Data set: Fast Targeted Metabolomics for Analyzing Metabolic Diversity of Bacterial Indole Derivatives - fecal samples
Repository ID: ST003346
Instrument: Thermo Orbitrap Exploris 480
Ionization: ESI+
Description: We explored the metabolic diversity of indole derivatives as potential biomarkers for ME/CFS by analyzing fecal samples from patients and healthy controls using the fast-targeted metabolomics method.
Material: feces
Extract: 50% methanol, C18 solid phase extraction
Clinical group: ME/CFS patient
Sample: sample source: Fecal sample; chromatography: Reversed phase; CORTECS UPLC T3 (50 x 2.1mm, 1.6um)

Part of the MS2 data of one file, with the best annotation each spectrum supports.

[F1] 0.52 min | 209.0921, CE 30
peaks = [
    (70.0654, 244, "C4H8N+"),
    (72.0446, 74, "C3H6NO+"),
    (94.0654, 176, "C6H8N+"),
    (121.0288, 120, "C7H5O2+ (loss of C3H8N2O)"),
    (136.0760, 94, "C8H10NO+ (loss of C2H3NO2)"),
    (137.0462, 96),
    (137.1078, 364, "C8H13N2+ (loss of C2O3)"),
    (146.0607, 54, "C9H8NO+ (loss of CH5NO2)"),
    (150.0553, 58, "C8H8NO2+ (loss of C2H5NO)"),
    (163.0870, 84, "C9H11N2O+ (loss of CH2O2)"),
    (166.1233, 69),
    (167.0454, 68, "C7H7N2O3+ (loss of C3H6)"),
    (177.0551, 72),
    (181.0978, 235, "C9H13N2O2+ (loss of CO)"),
    (191.0821, 119, "C10H11N2O2+ (loss of H2O)"),
    (191.1183, 57),
    (192.0662, 81, "C10H10NO3+ (loss of NH3)"),
    (209.0928, 999, "precursor")
]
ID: C10H13N2O3+; most likely C10H12N2O3 as [M+H]+. No structure assigned.

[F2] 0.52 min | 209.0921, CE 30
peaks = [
    (70.0653, 278, "C4H8N+"),
    (72.0446, 92, "C3H6NO+"),
    (84.0810, 58, "C5H10N+"),
    (94.0654, 189, "C6H8N+"),
    (121.0287, 166, "C7H5O2+ (loss of C3H8N2O)"),
    (136.0763, 87, "C8H10NO+ (loss of C2H3NO2)"),
    (137.0461, 122),
    (137.1077, 337, "C8H13N2+ (loss of C2O3)"),
    (146.0605, 98, "C9H8NO+ (loss of CH5NO2)"),
    (150.0557, 66, "C8H8NO2+ (loss of C2H5NO)"),
    (163.0870, 91, "C9H11N2O+ (loss of CH2O2)"),
    (166.1231, 80),
    (174.0554, 63, "C10H8NO2+ (loss of H2O + NH3)"),
    (177.0553, 82),
    (181.0979, 234, "C9H13N2O2+ (loss of CO)"),
    (191.0822, 97, "C10H11N2O2+ (loss of H2O)"),
    (192.0663, 149, "C10H10NO3+ (loss of NH3)"),
    (209.0927, 999, "precursor")
]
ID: C10H13N2O3+; most likely C10H12N2O3 as [M+H]+. No structure assigned.

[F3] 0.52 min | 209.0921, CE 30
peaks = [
    (70.0653, 257, "C4H8N+"),
    (72.0445, 112, "C3H6NO+"),
    (84.0446, 73, "C4H6NO+"),
    (94.0653, 248, "C6H8N+"),
    (121.0287, 158, "C7H5O2+ (loss of C3H8N2O)"),
    (136.0760, 141, "C8H10NO+ (loss of C2H3NO2)"),
    (137.0462, 147),
    (137.1077, 385, "C8H13N2+ (loss of C2O3)"),
    (146.0605, 111, "C9H8NO+ (loss of CH5NO2)"),
    (150.0557, 70, "C8H8NO2+ (loss of C2H5NO)"),
    (163.0870, 107, "C9H11N2O+ (loss of CH2O2)"),
    (166.1228, 75),
    (174.0555, 63, "C10H8NO2+ (loss of H2O + NH3)"),
    (177.0550, 84),
    (181.0977, 221, "C9H13N2O2+ (loss of CO)"),
    (191.0819, 118, "C10H11N2O2+ (loss of H2O)"),
    (192.0661, 169, "C10H10NO3+ (loss of NH3)"),
    (209.0927, 999, "precursor")
]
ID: C10H13N2O3+; most likely C10H12N2O3 as [M+H]+. No structure assigned.

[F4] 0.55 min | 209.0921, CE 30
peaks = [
    (70.0653, 378, "C4H8N+"),
    (72.0446, 160, "C3H6NO+"),
    (84.0810, 209, "C5H10N+"),
    (86.0602, 124, "C4H8NO+"),
    (94.0653, 258, "C6H8N+"),
    (110.0716, 137),
    (136.0760, 121, "C8H10NO+ (loss of C2H3NO2)"),
    (149.0601, 135, "C9H9O2+ (loss of CH4N2O)"),
    (150.0553, 121, "C8H8NO2+ (loss of C2H5NO)"),
    (152.0710, 115, "C8H10NO2+ (loss of C2H3NO)"),
    (163.0951, 115),
    (164.0708, 165, "C9H10NO2+ (loss of CH3NO)"),
    (177.0552, 112),
    (181.0978, 620, "C9H13N2O2+ (loss of CO)"),
    (191.0815, 125),
    (191.1184, 108),
    (192.0663, 178, "C10H10NO3+ (loss of NH3)"),
    (209.0926, 999, "precursor")
]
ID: The ion is C10H13N2O3+.

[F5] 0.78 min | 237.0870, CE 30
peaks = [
    (72.0810, 190),
    (94.0654, 307, "C6H8N+"),
    (132.0811, 155),
    (136.0761, 984, "C8H10NO+"),
    (138.0529, 250),
    (140.0687, 168),
    (146.0605, 519, "C9H8NO+ (loss of C2H5NO3)"),
    (150.0555, 263, "C8H8NO2+ (loss of C3H5NO2)"),
    (164.0712, 197, "C9H10NO2+ (loss of C2H3NO2)"),
    (174.0555, 560, "C10H8NO2+ (loss of CH5NO2)"),
    (178.0869, 193),
    (189.0664, 129),
    (191.1184, 226),
    (192.0662, 999, "C10H10NO3+ (loss of CH3NO)"),
    (202.0506, 353, "C11H8NO3+ (loss of H2O + NH3)"),
    (219.0771, 410),
    (220.0611, 167, "C11H10NO4+ (loss of NH3)"),
    (237.0870, 972, "precursor")
]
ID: Level 3: C11H12N2O4 | [M+H]+ | Formylkynurenine or isomer | NC(CC(=O)c1ccccc1NC=O)C(=O)O. (Organic oxygen compounds / Organooxygen compounds)

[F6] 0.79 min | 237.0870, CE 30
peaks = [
    (72.0810, 189),
    (94.0654, 351, "C6H8N+"),
    (132.0812, 202),
    (136.0761, 923, "C8H10NO+"),
    (138.0529, 222),
    (140.0685, 167),
    (146.0605, 500, "C9H8NO+ (loss of C2H5NO3)"),
    (150.0555, 260, "C8H8NO2+ (loss of C3H5NO2)"),
    (164.0713, 178, "C9H10NO2+ (loss of C2H3NO2)"),
    (174.0556, 583, "C10H8NO2+ (loss of CH5NO2)"),
    (178.0868, 173),
    (191.1185, 214),
    (192.0662, 941, "C10H10NO3+ (loss of CH3NO)"),
    (202.0506, 278, "C11H8NO3+ (loss of H2O + NH3)"),
    (219.0772, 368),
    (219.1135, 176),
    (220.0610, 172, "C11H10NO4+ (loss of NH3)"),
    (237.0871, 999, "precursor")
]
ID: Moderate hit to Formylkynurenine, NC(CC(=O)c1ccccc1NC=O)C(=O)O; C11H12N2O4 as [M+H]+. The formula is firmer than the structure.

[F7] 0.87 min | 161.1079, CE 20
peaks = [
    (44.0496, 264, "C2H6N+"),
    (46.0653, 64, "C2H8N+"),
    (55.0544, 42, "C4H7+"),
    (72.0447, 67),
    (72.0811, 57, "C4H10N+ (loss of C6H3N)"),
    (90.0552, 75),
    (101.0600, 114),
    (101.0794, 47),
    (105.0702, 45, "C8H9+ (loss of C2H4N2)"),
    (115.0867, 25),
    (119.0859, 25, "C9H11+ (loss of CH2N2)"),
    (133.0652, 64),
    (134.0969, 210, "C9H12N+ (loss of HCN)"),
    (143.0904, 87),
    (143.1184, 39),
    (144.0659, 39),
    (144.1024, 34),
    (161.1079, 999, "precursor")
]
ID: The ion is C10H13N2+.

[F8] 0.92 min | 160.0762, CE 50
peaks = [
    (55.0544, 387, "C4H7+"),
    (86.0605, 124),
    (96.0811, 111),
    (97.1016, 103),
    (98.0603, 248),
    (100.0760, 352),
    (101.0600, 153),
    (105.0704, 112, "C8H9+ (loss of C2HNO)"),
    (114.0918, 161),
    (114.1282, 233),
    (115.0547, 214, "C9H7+ (loss of CH3NO)"),
    (117.0578, 456, "C8H7N+•"),
    (118.0658, 150, "C8H8N+ (loss of C2H2O)"),
    (132.0449, 251, "C8H6NO+ (loss of C2H4)"),
    (132.0813, 366, "C9H10N+ (loss of CO)"),
    (142.0868, 260),
    (142.1232, 166),
    (160.0764, 999, "precursor")
]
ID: Tentative composition C10H10NO+.

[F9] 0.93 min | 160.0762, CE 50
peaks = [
    (44.0496, 104, "C2H6N+"),
    (55.0543, 238, "C4H7+"),
    (60.0809, 99),
    (86.0603, 145),
    (91.0545, 123, "C7H7+ (loss of C3H3NO)"),
    (96.0811, 117),
    (98.0603, 291),
    (100.0760, 299),
    (105.0700, 135, "C8H9+ (loss of C2HNO)"),
    (114.0917, 176),
    (114.1280, 192),
    (115.0545, 276, "C9H7+ (loss of CH3NO)"),
    (117.0576, 495, "C8H7N+•"),
    (118.0654, 164, "C8H8N+ (loss of C2H2O)"),
    (132.0446, 145, "C8H6NO+ (loss of C2H4)"),
    (132.0811, 327, "C9H10N+ (loss of CO)"),
    (142.0866, 274),
    (160.0762, 999, "precursor")
]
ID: Tentative composition C10H10NO+.

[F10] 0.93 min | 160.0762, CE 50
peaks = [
    (55.0544, 142, "C4H7+"),
    (70.0654, 90),
    (86.0603, 101),
    (98.0603, 220),
    (100.0759, 257),
    (101.0600, 107),
    (105.0701, 95, "C8H9+ (loss of C2HNO)"),
    (114.0916, 163),
    (114.1281, 163),
    (115.0546, 211, "C9H7+ (loss of CH3NO)"),
    (117.0576, 525, "C8H7N+•"),
    (117.0702, 83, "C9H9+ (loss of HNCO)"),
    (118.0653, 140, "C8H8N+ (loss of C2H2O)"),
    (130.0654, 99, "C9H8N+ (loss of CH2O)"),
    (132.0447, 81, "C8H6NO+ (loss of C2H4)"),
    (132.0812, 340, "C9H10N+ (loss of CO)"),
    (142.0868, 210),
    (160.0762, 999, "precursor")
]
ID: Tentative composition C10H10NO+.

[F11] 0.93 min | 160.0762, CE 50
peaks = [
    (55.0544, 157, "C4H7+"),
    (60.0810, 96),
    (86.0603, 110),
    (98.0603, 264),
    (100.0760, 339),
    (101.0600, 143),
    (105.0337, 102, "C7H5O+ (loss of C3H5N)"),
    (105.0703, 120, "C8H9+ (loss of C2HNO)"),
    (114.0916, 165),
    (114.1280, 168),
    (115.0546, 241, "C9H7+ (loss of CH3NO)"),
    (117.0576, 560, "C8H7N+•"),
    (118.0655, 129, "C8H8N+ (loss of C2H2O)"),
    (130.0657, 108, "C9H8N+ (loss of CH2O)"),
    (132.0449, 106, "C8H6NO+ (loss of C2H4)"),
    (132.0812, 338, "C9H10N+ (loss of CO)"),
    (142.0866, 259),
    (160.0763, 999, "precursor")
]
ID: Tentative composition C10H10NO+.

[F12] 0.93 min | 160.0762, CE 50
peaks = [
    (44.0497, 151, "C2H6N+"),
    (55.0543, 123, "C4H7+"),
    (86.0603, 110),
    (96.0811, 91),
    (98.0603, 269),
    (100.0760, 273),
    (101.0599, 92),
    (114.0916, 167),
    (114.1280, 186),
    (115.0545, 225, "C9H7+ (loss of CH3NO)"),
    (117.0577, 629, "C8H7N+•"),
    (118.0655, 135, "C8H8N+ (loss of C2H2O)"),
    (130.0655, 105, "C9H8N+ (loss of CH2O)"),
    (132.0448, 97, "C8H6NO+ (loss of C2H4)"),
    (132.0812, 371, "C9H10N+ (loss of CO)"),
    (142.0658, 87, "C10H8N+ (loss of H2O)"),
    (142.0867, 270),
    (160.0762, 999, "precursor")
]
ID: Tentative composition C10H10NO+.

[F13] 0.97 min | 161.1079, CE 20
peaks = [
    (44.0496, 24, "C2H6N+"),
    (55.0544, 32, "C4H7+"),
    (90.0552, 5),
    (105.0702, 12, "C8H9+ (loss of C2H4N2)"),
    (115.0950, 5),
    (116.0708, 6),
    (117.0703, 8, "C9H9+ (loss of CH4N2)"),
    (120.0809, 5, "C8H10N+ (loss of C2H3N)"),
    (133.0651, 11),
    (133.0764, 8, "C8H9N2+ (loss of C2H4)"),
    (133.1018, 6),
    (134.0969, 8, "C9H12N+ (loss of HCN)"),
    (144.0660, 5),
    (144.0813, 21, "C10H10N+ (loss of NH3)"),
    (146.0844, 11, "C9H10N2+•"),
    (161.1078, 999, "precursor")
]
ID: C10H13N2+; most likely C10H12N2 as [M+H]+. No structure assigned.

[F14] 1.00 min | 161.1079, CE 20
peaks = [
    (44.0496, 150, "C2H6N+"),
    (101.0600, 51),
    (105.0702, 110, "C8H9+ (loss of C2H4N2)"),
    (105.1107, 36),
    (113.0714, 53),
    (116.0712, 75),
    (117.0703, 39, "C9H9+ (loss of CH4N2)"),
    (118.0655, 69, "C8H8N+ (loss of C2H5N)"),
    (119.0857, 72, "C9H11+ (loss of CH2N2)"),
    (123.0797, 48),
    (133.0291, 33),
    (133.0653, 65),
    (133.1014, 81),
    (134.0968, 89, "C9H12N+ (loss of HCN)"),
    (143.1268, 42),
    (144.0451, 62),
    (144.0813, 905, "C10H10N+ (loss of NH3)"),
    (161.1080, 999, "precursor")
]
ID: C10H13N2+; most likely C10H12N2 as [M+H]+. No structure assigned.
Possible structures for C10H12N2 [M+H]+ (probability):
- Tryptamine, NCCc1c[nH]c2ccccc12, p=22%
- other, p=78%

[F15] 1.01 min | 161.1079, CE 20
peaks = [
    (44.0496, 63, "C2H6N+"),
    (72.0447, 21),
    (101.0602, 23),
    (105.0701, 43, "C8H9+ (loss of C2H4N2)"),
    (113.0712, 60),
    (116.0711, 26),
    (119.0860, 28, "C9H11+ (loss of CH2N2)"),
    (133.0650, 47),
    (133.1016, 51),
    (134.0968, 671, "C9H12N+ (loss of HCN)"),
    (143.1265, 18),
    (144.0813, 268, "C10H10N+ (loss of NH3)"),
    (161.1080, 999, "precursor")
]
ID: C10H13N2+; most likely C10H12N2 as [M+H]+. No structure assigned.

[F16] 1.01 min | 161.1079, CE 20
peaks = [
    (44.0496, 73, "C2H6N+"),
    (72.0447, 21),
    (91.0547, 17),
    (101.0601, 17),
    (105.0701, 62, "C8H9+ (loss of C2H4N2)"),
    (113.0713, 48),
    (116.0711, 21),
    (119.0861, 23),
    (133.0651, 39),
    (133.0845, 15),
    (133.1017, 48),
    (134.0968, 746, "C9H12N+ (loss of HCN)"),
    (144.0813, 186, "C10H10N+ (loss of NH3)"),
    (161.1079, 999, "precursor")
]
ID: C10H13N2+; most likely C10H12N2 as [M+H]+. No structure assigned.

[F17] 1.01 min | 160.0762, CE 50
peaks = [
    (55.0544, 75, "C4H7+"),
    (57.0337, 76, "C3H5O+"),
    (69.0701, 134),
    (72.0810, 152),
    (86.0603, 84),
    (86.0967, 129),
    (98.0603, 140),
    (100.0760, 115),
    (104.1073, 109),
    (114.0916, 92),
    (114.1280, 135),
    (117.0576, 155, "C8H7N+•"),
    (130.0655, 999, "C9H8N+ (loss of CH2O)"),
    (132.0812, 444, "C9H10N+ (loss of CO)"),
    (142.0867, 128),
    (148.0762, 179),
    (158.0718, 294),
    (160.0762, 822)
]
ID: The ion is C10H10NO+.

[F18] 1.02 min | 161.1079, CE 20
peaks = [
    (43.0180, 16),
    (44.0496, 65, "C2H6N+"),
    (69.0338, 17),
    (91.0546, 17),
    (101.0600, 30),
    (105.0701, 85, "C8H9+ (loss of C2H4N2)"),
    (105.1105, 16),
    (113.0712, 41),
    (115.0871, 15),
    (116.0708, 30),
    (119.0858, 49, "C9H11+ (loss of CH2N2)"),
    (133.0654, 55),
    (133.0847, 25),
    (133.1016, 105),
    (134.0968, 749, "C9H12N+ (loss of HCN)"),
    (144.0661, 26),
    (144.0812, 103, "C10H10N+ (loss of NH3)"),
    (161.1079, 999, "precursor")
]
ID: The ion is C10H13N2+.

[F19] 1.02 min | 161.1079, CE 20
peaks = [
    (43.0181, 17),
    (44.0496, 85, "C2H6N+"),
    (90.0553, 16),
    (91.0543, 18),
    (101.0602, 19),
    (105.0702, 85, "C8H9+ (loss of C2H4N2)"),
    (113.0715, 37),
    (116.0710, 26),
    (119.0859, 31, "C9H11+ (loss of CH2N2)"),
    (133.0651, 81),
    (133.0846, 20),
    (133.1018, 94),
    (134.0969, 641, "C9H12N+ (loss of HCN)"),
    (143.0860, 34),
    (143.1267, 17),
    (144.0662, 33),
    (144.0815, 80, "C10H10N+ (loss of NH3)"),
    (161.1079, 999, "precursor")
]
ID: The ion is C10H13N2+.

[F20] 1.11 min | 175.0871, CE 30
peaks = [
    (69.0701, 165),
    (72.0446, 83, "C3H6NO+"),
    (72.0809, 80),
    (87.0443, 466),
    (91.0544, 87, "C7H7+ (loss of C3H4N2O)"),
    (105.0702, 80, "C8H9+ (loss of C2H2N2O)"),
    (105.1106, 91),
    (107.0606, 274, "C6H7N2+ (loss of C4H4O)"),
    (119.0859, 231, "C9H11+ (loss of CN2O)"),
    (130.0655, 234, "C9H8N+ (loss of CH3NO)"),
    (132.0447, 200, "C8H6NO+ (loss of C2H5N)"),
    (133.1015, 237),
    (147.0811, 85),
    (147.0921, 80, "C9H11N2+ (loss of CO)"),
    (147.1173, 95),
    (157.0764, 229, "C10H9N2+ (loss of H2O)"),
    (158.0605, 671, "C10H8NO+ (loss of NH3)"),
    (175.0869, 999, "precursor")
]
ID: The ion is C10H11N2O+.

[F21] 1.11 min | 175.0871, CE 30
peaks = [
    (69.0701, 171),
    (72.0447, 64, "C3H6NO+"),
    (72.0810, 92),
    (87.0443, 441),
    (91.0545, 89, "C7H7+ (loss of C3H4N2O)"),
    (105.1107, 65),
    (107.0607, 181, "C6H7N2+ (loss of C4H4O)"),
    (112.0761, 60),
    (116.0710, 69),
    (119.0858, 198, "C9H11+ (loss of CN2O)"),
    (130.0654, 226, "C9H8N+ (loss of CH3NO)"),
    (132.0448, 223, "C8H6NO+ (loss of C2H5N)"),
    (133.1016, 215),
    (147.0804, 76),
    (147.1174, 82),
    (157.0765, 186, "C10H9N2+ (loss of H2O)"),
    (158.0605, 563, "C10H8NO+ (loss of NH3)"),
    (175.0872, 999, "precursor")
]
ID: The ion is C10H11N2O+.

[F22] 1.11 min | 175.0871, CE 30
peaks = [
    (69.0701, 82),
    (72.0446, 67, "C3H6NO+"),
    (72.0810, 68),
    (87.0443, 363),
    (91.0545, 65, "C7H7+ (loss of C3H4N2O)"),
    (105.0701, 71, "C8H9+ (loss of C2H2N2O)"),
    (105.1108, 69),
    (107.0607, 110, "C6H7N2+ (loss of C4H4O)"),
    (116.0712, 64),
    (119.0860, 153, "C9H11+ (loss of CN2O)"),
    (130.0654, 246, "C9H8N+ (loss of CH3NO)"),
    (132.0447, 219, "C8H6NO+ (loss of C2H5N)"),
    (133.1016, 151),
    (147.0808, 80),
    (147.1175, 94),
    (157.0766, 211, "C10H9N2+ (loss of H2O)"),
    (158.0605, 593, "C10H8NO+ (loss of NH3)"),
    (175.0872, 999, "precursor")
]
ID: The ion is C10H11N2O+.

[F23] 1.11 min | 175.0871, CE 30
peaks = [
    (60.0558, 57),
    (69.0701, 86),
    (72.0447, 56, "C3H6NO+"),
    (87.0443, 358),
    (91.0545, 117, "C7H7+ (loss of C3H4N2O)"),
    (105.0703, 57, "C8H9+ (loss of C2H2N2O)"),
    (107.0607, 106, "C6H7N2+ (loss of C4H4O)"),
    (119.0608, 53, "C7H7N2+ (loss of C3H4O)"),
    (119.0858, 146, "C9H11+ (loss of CN2O)"),
    (130.0655, 262, "C9H8N+ (loss of CH3NO)"),
    (132.0446, 231, "C8H6NO+ (loss of C2H5N)"),
    (133.0766, 54, "C8H9N2+ (loss of C2H2O)"),
    (133.1014, 143),
    (147.0809, 103),
    (147.1174, 80),
    (157.0765, 191, "C10H9N2+ (loss of H2O)"),
    (158.0605, 563, "C10H8NO+ (loss of NH3)"),
    (175.0872, 999, "precursor")
]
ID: The ion is C10H11N2O+.

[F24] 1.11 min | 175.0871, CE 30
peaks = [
    (69.0700, 102),
    (87.0443, 441),
    (91.0546, 75, "C7H7+ (loss of C3H4N2O)"),
    (105.0700, 91, "C8H9+ (loss of C2H2N2O)"),
    (107.0606, 87, "C6H7N2+ (loss of C4H4O)"),
    (112.0760, 68),
    (119.0607, 183, "C7H7N2+ (loss of C3H4O)"),
    (119.0858, 161, "C9H11+ (loss of CN2O)"),
    (130.0654, 236, "C9H8N+ (loss of CH3NO)"),
    (132.0448, 225, "C8H6NO+ (loss of C2H5N)"),
    (133.0765, 137, "C8H9N2+ (loss of C2H2O)"),
    (133.1017, 140),
    (147.0807, 123),
    (147.1174, 98),
    (148.1128, 70),
    (157.0766, 176, "C10H9N2+ (loss of H2O)"),
    (158.0606, 660, "C10H8NO+ (loss of NH3)"),
    (175.0872, 999, "precursor")
]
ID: The ion is C10H11N2O+.

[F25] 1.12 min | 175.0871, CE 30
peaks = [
    (69.0701, 95),
    (72.0811, 117),
    (87.0443, 413),
    (91.0545, 196, "C7H7+ (loss of C3H4N2O)"),
    (106.0653, 119, "C7H8N+ (loss of C3H3NO)"),
    (107.0606, 105, "C6H7N2+ (loss of C4H4O)"),
    (119.0607, 597, "C7H7N2+ (loss of C3H4O)"),
    (119.0859, 209, "C9H11+ (loss of CN2O)"),
    (127.0869, 194),
    (130.0652, 188, "C9H8N+ (loss of CH3NO)"),
    (132.0449, 121, "C8H6NO+ (loss of C2H5N)"),
    (133.0764, 443, "C8H9N2+ (loss of C2H2O)"),
    (133.1014, 149),
    (147.0810, 91),
    (157.0764, 137, "C10H9N2+ (loss of H2O)"),
    (158.0605, 474, "C10H8NO+ (loss of NH3)"),
    (158.0971, 117),
    (175.0872, 999, "precursor")
]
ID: C10H11N2O+; most likely C10H10N2O as [M+H]+. No structure assigned.

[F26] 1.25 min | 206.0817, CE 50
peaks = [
    (55.0181, 279, "C3H3O+"),
    (58.0653, 374, "C3H8N+"),
    (67.0545, 273, "C5H7+"),
    (76.0760, 598),
    (120.0811, 572, "C8H10N+ (loss of C3H2O3)"),
    (121.0655, 348, "C8H9O+ (loss of C3H3NO2)"),
    (132.0811, 611, "C9H10N+ (loss of C2H2O3)"),
    (136.0762, 259, "C8H10NO+ (loss of C3H2O2)"),
    (146.0607, 614, "C9H8NO+ (loss of C2H4O2)"),
    (147.0640, 537),
    (160.0762, 700, "C10H10NO+ (loss of CH2O2)"),
    (162.0917, 999, "C10H12NO+ (loss of CO2)"),
    (163.0216, 562),
    (164.0295, 626),
    (178.0271, 291),
    (178.0872, 354, "C10H12NO2+ (loss of CO)"),
    (188.0714, 378, "C11H10NO2+ (loss of H2O)"),
    (206.0823, 843, "precursor")
]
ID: The ion is C11H12NO3+.

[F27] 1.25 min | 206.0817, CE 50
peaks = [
    (67.0545, 292, "C5H7+"),
    (76.0760, 690),
    (91.0545, 313, "C7H7+"),
    (105.0702, 306, "C8H9+"),
    (120.0812, 474, "C8H10N+ (loss of C3H2O3)"),
    (123.0682, 379, "C7H9NO+•"),
    (132.0815, 647, "C9H10N+ (loss of C2H2O3)"),
    (136.0761, 501, "C8H10NO+ (loss of C3H2O2)"),
    (146.0607, 389, "C9H8NO+ (loss of C2H4O2)"),
    (147.0640, 490),
    (160.0763, 546, "C10H10NO+ (loss of CH2O2)"),
    (160.1126, 282),
    (162.0920, 999, "C10H12NO+ (loss of CO2)"),
    (163.0220, 489),
    (164.0293, 647),
    (178.0869, 322, "C10H12NO2+ (loss of CO)"),
    (188.0715, 312, "C11H10NO2+ (loss of H2O)"),
    (206.0818, 998, "precursor")
]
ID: The ion is C11H12NO3+.

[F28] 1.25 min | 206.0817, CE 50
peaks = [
    (55.0544, 264, "C4H7+"),
    (67.0545, 296, "C5H7+"),
    (76.0760, 558),
    (85.0650, 261, "C5H9O+"),
    (106.0656, 272, "C7H8N+"),
    (120.0811, 651, "C8H10N+ (loss of C3H2O3)"),
    (121.0652, 348, "C8H9O+ (loss of C3H3NO2)"),
    (132.0814, 439, "C9H10N+ (loss of C2H2O3)"),
    (136.0763, 392, "C8H10NO+ (loss of C3H2O2)"),
    (146.0605, 378, "C9H8NO+ (loss of C2H4O2)"),
    (160.0763, 549, "C10H10NO+ (loss of CH2O2)"),
    (162.0920, 986, "C10H12NO+ (loss of CO2)"),
    (163.0217, 562),
    (164.0296, 377),
    (178.0868, 404, "C10H12NO2+ (loss of CO)"),
    (178.1237, 277),
    (188.0714, 285, "C11H10NO2+ (loss of H2O)"),
    (206.0826, 999, "precursor")
]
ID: The ion is C11H12NO3+.

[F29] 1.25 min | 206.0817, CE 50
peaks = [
    (58.0653, 341, "C3H8N+"),
    (76.0760, 700),
    (105.0703, 231, "C8H9+"),
    (118.0658, 222, "C8H8N+ (loss of C3H4O3)"),
    (120.0813, 446, "C8H10N+ (loss of C3H2O3)"),
    (132.0814, 305, "C9H10N+ (loss of C2H2O3)"),
    (136.0763, 261, "C8H10NO+ (loss of C3H2O2)"),
    (146.0605, 385, "C9H8NO+ (loss of C2H4O2)"),
    (146.0971, 223),
    (150.0919, 257, "C9H12NO+ (loss of C2O2)"),
    (160.0764, 537, "C10H10NO+ (loss of CH2O2)"),
    (162.0920, 908, "C10H12NO+ (loss of CO2)"),
    (162.1286, 289),
    (163.0217, 548),
    (164.0294, 428),
    (178.1234, 238),
    (188.0717, 229, "C11H10NO2+ (loss of H2O)"),
    (206.0826, 999, "precursor")
]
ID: The ion is C11H12NO3+.
